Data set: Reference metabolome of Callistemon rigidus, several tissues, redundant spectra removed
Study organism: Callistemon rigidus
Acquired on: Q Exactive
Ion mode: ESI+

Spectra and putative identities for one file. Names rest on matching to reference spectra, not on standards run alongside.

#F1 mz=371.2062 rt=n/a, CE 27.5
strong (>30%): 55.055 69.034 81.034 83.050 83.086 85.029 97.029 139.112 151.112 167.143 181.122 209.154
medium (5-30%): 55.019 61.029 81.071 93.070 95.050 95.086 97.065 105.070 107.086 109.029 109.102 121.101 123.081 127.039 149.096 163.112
Composition C19H31O7+; not identified further. (p = 0.99).
Fragment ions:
- 55.019: C3H3O+
- 55.055: C4H7+
- 61.029: C2H5O2+
- 69.034: C4H5O+
- 81.034: C5H5O+
- 81.071: C6H9+
- 83.050: C5H7O+
- 83.086: C6H11+
- 85.029: C4H5O2+
- 93.070: C7H9+
- 95.050: C6H7O+
- 95.086: C7H11+
- 97.029: C5H5O2+
- 97.065: C6H9O+
- 105.070: C8H9+
- 107.086: C8H11+
- 109.029: C6H5O2+
- 109.102: C8H13+
- 121.101: C9H13+
- 123.081: C8H11O+
- 127.039: C6H7O3+
- 139.112: C9H15O+
- 149.096: C10H13O+
- 151.112: C10H15O+
- 163.112: C11H15O+
- 167.143: C11H19O+
- 181.122: C11H17O2+
- 209.154: C13H21O2+

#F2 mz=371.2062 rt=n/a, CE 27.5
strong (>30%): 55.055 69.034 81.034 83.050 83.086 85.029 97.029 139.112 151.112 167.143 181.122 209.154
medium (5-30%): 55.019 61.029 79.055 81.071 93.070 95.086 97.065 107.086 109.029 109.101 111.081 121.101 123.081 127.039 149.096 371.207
Composition C19H31O7+; not identified further. (p = 0.99).
Fragment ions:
- 55.019: C3H3O+
- 55.055: C4H7+
- 61.029: C2H5O2+
- 69.034: C4H5O+
- 79.055: C6H7+
- 81.034: C5H5O+
- 81.071: C6H9+
- 83.050: C5H7O+
- 83.086: C6H11+
- 85.029: C4H5O2+
- 93.070: C7H9+
- 95.086: C7H11+
- 97.029: C5H5O2+
- 97.065: C6H9O+
- 107.086: C8H11+
- 109.029: C6H5O2+
- 109.101: C8H13+
- 111.081: C7H11O+
- 121.101: C9H13+
- 123.081: C8H11O+
- 127.039: C6H7O3+
- 139.112: C9H15O+
- 149.096: C10H13O+
- 151.112: C10H15O+
- 167.143: C11H19O+
- 181.122: C11H17O2+
- 209.154: C13H21O2+
- 371.207: C19H31O7+ (precursor)

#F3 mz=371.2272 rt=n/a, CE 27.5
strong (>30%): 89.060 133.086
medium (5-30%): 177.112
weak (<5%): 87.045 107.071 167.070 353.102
Octaethylene glycol, OCCOCCOCCOCCOCCOCCOCCOCCO; C16H34O9, [M+H]+. No standard was run. (p = 0.92).
Possible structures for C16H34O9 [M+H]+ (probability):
- 92% Octaethylene glycol, OCCOCCOCCOCCOCCOCCOCCOCCO
- 8% not listed
Fragment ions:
- 87.045: C4H7O2+
- 89.060: C4H9O2+ (*CCOCCO)
- 133.086: C6H13O3+ (*CCOCCOCCO)
- 177.112: C8H17O4+ (*CCOCCOCCOCCO)

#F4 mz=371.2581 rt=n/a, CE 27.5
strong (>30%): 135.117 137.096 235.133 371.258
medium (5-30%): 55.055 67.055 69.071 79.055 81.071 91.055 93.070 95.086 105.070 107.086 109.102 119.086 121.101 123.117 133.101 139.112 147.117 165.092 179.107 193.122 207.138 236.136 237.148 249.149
Composition C24H35O3+; not identified further. (p = 1.00).
Fragment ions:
- 55.055: C4H7+
- 67.055: C5H7+
- 69.071: C5H9+
- 79.055: C6H7+
- 81.071: C6H9+
- 91.055: C7H7+
- 93.070: C7H9+
- 95.086: C7H11+
- 105.070: C8H9+
- 107.086: C8H11+
- 109.102: C8H13+
- 119.086: C9H11+
- 121.101: C9H13+
- 123.117: C9H15+
- 133.101: C10H13+
- 135.117: C10H15+
- 137.096: C9H13O+
- 139.112: C9H15O+
- 147.117: C11H15+
- 165.092: C10H13O2+
- 179.107: C11H15O2+
- 193.122: C12H17O2+
- 207.138: C13H19O2+
- 235.133: C14H19O3+
- 237.148: C14H21O3+
- 249.149: C15H21O3+
- 371.258: C24H35O3+ (precursor)

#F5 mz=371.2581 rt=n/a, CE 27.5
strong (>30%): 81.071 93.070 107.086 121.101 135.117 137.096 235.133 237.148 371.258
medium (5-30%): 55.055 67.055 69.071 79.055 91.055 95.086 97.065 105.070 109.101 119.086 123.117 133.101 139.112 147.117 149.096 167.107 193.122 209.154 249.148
Composition C24H35O3+; not identified further. (p = 1.00).
Fragment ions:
- 55.055: C4H7+
- 67.055: C5H7+
- 69.071: C5H9+
- 79.055: C6H7+
- 81.071: C6H9+
- 91.055: C7H7+
- 93.070: C7H9+
- 95.086: C7H11+
- 97.065: C6H9O+
- 105.070: C8H9+
- 107.086: C8H11+
- 109.101: C8H13+
- 119.086: C9H11+
- 121.101: C9H13+
- 123.117: C9H15+
- 133.101: C10H13+
- 135.117: C10H15+
- 137.096: C9H13O+
- 139.112: C9H15O+
- 147.117: C11H15+
- 149.096: C10H13O+
- 167.107: C10H15O2+
- 193.122: C12H17O2+
- 209.154: C13H21O2+
- 235.133: C14H19O3+
- 237.148: C14H21O3+
- 249.148: C15H21O3+
- 371.258: C24H35O3+ (precursor)

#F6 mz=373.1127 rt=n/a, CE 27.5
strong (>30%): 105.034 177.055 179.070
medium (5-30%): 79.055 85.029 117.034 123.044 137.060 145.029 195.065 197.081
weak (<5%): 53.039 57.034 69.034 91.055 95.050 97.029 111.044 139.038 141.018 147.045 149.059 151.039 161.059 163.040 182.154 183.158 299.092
C16H21O10+; most likely C16H20O10 as [M+H]+. No structure assigned. Likely class: Organooxygen compounds. (p = 0.98).
Possible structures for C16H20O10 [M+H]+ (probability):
- 13% O=C(OCC(O)COC1OC(C(=O)O)C(O)C(O)C1O)c1ccccc1
- 3% O=C(OCC(CO)OC1OC(C(=O)O)C(O)C(O)C1O)c1ccccc1 (in silico)
- 84% not listed
Fragment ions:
- 53.039: C4H5+
- 57.034: C3H5O+
- 79.055: C6H7+
- 85.029: C4H5O2+
- 95.050: C6H7O+
- 105.034: C7H5O+
- 117.034: C8H5O+
- 123.044: C7H7O2+
- 137.060: C8H9O2+
- 145.029: C9H5O2+
- 151.039: C8H7O3+
- 177.055: C10H9O3+
- 179.070: C10H11O3+
- 195.065: C10H11O4+
- 197.081: C10H13O4+

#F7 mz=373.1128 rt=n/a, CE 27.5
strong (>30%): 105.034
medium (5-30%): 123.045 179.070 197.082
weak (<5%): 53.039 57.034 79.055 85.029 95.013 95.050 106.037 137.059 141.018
[M+H]+, C16H20O10, O=C(OCC(O)COC1OC(C(=O)O)C(O)C(O)C1O)c1ccccc1, 6-(3-benzoyloxy-2-hydroxypropoxy)-3,4,5-trihydroxyoxane-2-carboxylic acid [level 2] No standard was run, so an isomer is possible.
Fragment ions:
- 79.055: C6H7+
- 85.029: C4H5O2+
- 95.013: C5H3O2+
- 95.050: C6H7O+
- 105.034: C7H5O+
- 123.045: C7H7O2+
- 141.018: C6H5O4+
- 179.070: C10H11O3+
- 197.082: C10H13O4+

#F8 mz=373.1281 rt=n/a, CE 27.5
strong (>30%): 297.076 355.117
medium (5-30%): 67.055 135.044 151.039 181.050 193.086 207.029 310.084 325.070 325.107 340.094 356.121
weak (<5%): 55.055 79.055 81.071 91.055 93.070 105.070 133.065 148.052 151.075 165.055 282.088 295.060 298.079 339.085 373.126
C20H21O7+; most likely C20H20O7 as [M+H]+. No structure assigned. (p = 0.95).
Fragment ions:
- 67.055: C5H7+
- 135.044: C8H7O2+
- 151.039: C8H7O3+
- 181.050: C9H9O4+
- 193.086: C11H13O3+
- 207.029: C10H7O5+
- 295.060: C17H11O5+ (loss of C3H10O2)
- 297.076: C17H13O5+ (loss of C3H8O2)
- 310.084: C18H14O5+•
- 325.070: C18H13O6+ (loss of C2H8O)
- 325.107: C19H17O5+ (loss of CH4O2)
- 340.094: C19H16O6+•
- 355.117: C20H19O6+ (loss of H2O)
- 373.126: C20H21O7+ (precursor)

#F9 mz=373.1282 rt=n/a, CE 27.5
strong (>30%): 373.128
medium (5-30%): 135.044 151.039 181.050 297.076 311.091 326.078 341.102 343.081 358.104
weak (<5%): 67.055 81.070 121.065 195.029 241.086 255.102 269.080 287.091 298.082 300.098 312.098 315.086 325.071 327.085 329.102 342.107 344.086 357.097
C20H21O7+; most likely C20H20O7 as [M+H]+. No structure assigned. (p = 0.96).
Fragment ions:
- 67.055: C5H7+
- 81.070: C6H9+
- 121.065: C8H9O+
- 135.044: C8H7O2+
- 151.039: C8H7O3+
- 181.050: C9H9O4+
- 195.029: C9H7O5+
- 241.086: C15H13O3+
- 255.102: C16H15O3+
- 269.080: C16H13O4+
- 287.091: C16H15O5+ (loss of C4H6O2)
- 297.076: C17H13O5+ (loss of C3H8O2)
- 311.091: C18H15O5+ (loss of C2H6O2)
- 315.086: C17H15O6+ (loss of C3H6O)
- 325.071: C18H13O6+ (loss of C2H8O)
- 326.078: C18H14O6+•
- 329.102: C18H17O6+ (loss of C2H4O)
- 341.102: C19H17O6+ (loss of CH4O)
- 343.081: C18H15O7+ (loss of C2H6)
- 357.097: C19H17O7+ (loss of CH4)
- 358.104: C19H18O7+•
- 373.128: C20H21O7+ (precursor)

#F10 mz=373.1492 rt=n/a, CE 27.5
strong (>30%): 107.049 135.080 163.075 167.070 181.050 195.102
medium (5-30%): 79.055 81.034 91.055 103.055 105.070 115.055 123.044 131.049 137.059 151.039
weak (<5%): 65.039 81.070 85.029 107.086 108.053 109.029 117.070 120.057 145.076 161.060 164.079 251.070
C17H25O9+; most likely C17H24O9 as [M+H]+. No structure assigned. (p = 0.74).
Fragment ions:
- 79.055: C6H7+
- 81.034: C5H5O+
- 91.055: C7H7+
- 103.055: C8H7+
- 105.070: C8H9+
- 107.049: C7H7O+
- 115.055: C9H7+
- 123.044: C7H7O2+
- 131.049: C9H7O+
- 135.080: C9H11O+
- 137.059: C8H9O2+
- 151.039: C8H7O3+
- 161.060: C10H9O2+
- 163.075: C10H11O2+
- 167.070: C9H11O3+
- 181.050: C9H9O4+
- 195.102: C11H15O3+

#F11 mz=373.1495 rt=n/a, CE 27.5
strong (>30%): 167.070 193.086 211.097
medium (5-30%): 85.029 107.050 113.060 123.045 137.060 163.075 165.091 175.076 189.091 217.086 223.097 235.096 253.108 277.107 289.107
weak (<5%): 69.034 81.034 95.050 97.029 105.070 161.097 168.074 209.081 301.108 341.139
C17H25O9+; most likely C17H24O9 as [M+H]+. No structure assigned. (p = 0.95).
Fragment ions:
- 81.034: C5H5O+
- 85.029: C4H5O2+
- 97.029: C5H5O2+
- 107.050: C7H7O+
- 113.060: C6H9O2+
- 123.045: C7H7O2+
- 137.060: C8H9O2+
- 163.075: C10H11O2+
- 165.091: C10H13O2+
- 167.070: C9H11O3+
- 175.076: C11H11O2+
- 189.091: C12H13O2+
- 193.086: C11H13O3+
- 209.081: C11H13O4+
- 211.097: C11H15O4+
- 223.097: C12H15O4+
- 235.096: C13H15O4+
- 253.108: C13H17O5+
- 277.107: C15H17O5+ (loss of C2H8O4)
- 289.107: C16H17O5+ (loss of CH8O4)

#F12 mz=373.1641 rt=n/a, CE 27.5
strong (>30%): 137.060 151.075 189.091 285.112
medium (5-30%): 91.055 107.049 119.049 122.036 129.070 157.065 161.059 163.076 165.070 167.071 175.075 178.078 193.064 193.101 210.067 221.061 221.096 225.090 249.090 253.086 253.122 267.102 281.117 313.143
C21H25O6+; most likely C21H24O6 as [M+H]+. No structure assigned. (p = 0.91).
Fragment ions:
- 91.055: C7H7+
- 107.049: C7H7O+
- 119.049: C8H7O+
- 129.070: C10H9+
- 137.060: C8H9O2+
- 151.075: C9H11O2+
- 157.065: C11H9O+
- 161.059: C10H9O2+
- 163.076: C10H11O2+
- 165.070: C13H9+
- 167.071: C9H11O3+
- 175.075: C11H11O2+
- 189.091: C12H13O2+
- 193.064: C14H9O+
- 193.101: C15H13+
- 210.067: C14H10O2+•
- 221.096: C16H13O+
- 225.090: C15H13O2+
- 253.086: C16H13O3+
- 253.122: C17H17O2+
- 267.102: C17H15O3+
- 281.117: C18H17O3+ (loss of C3H8O3)
- 285.112: C17H17O4+ (loss of C4H8O2)
- 313.143: C19H21O4+ (loss of C2H4O2)
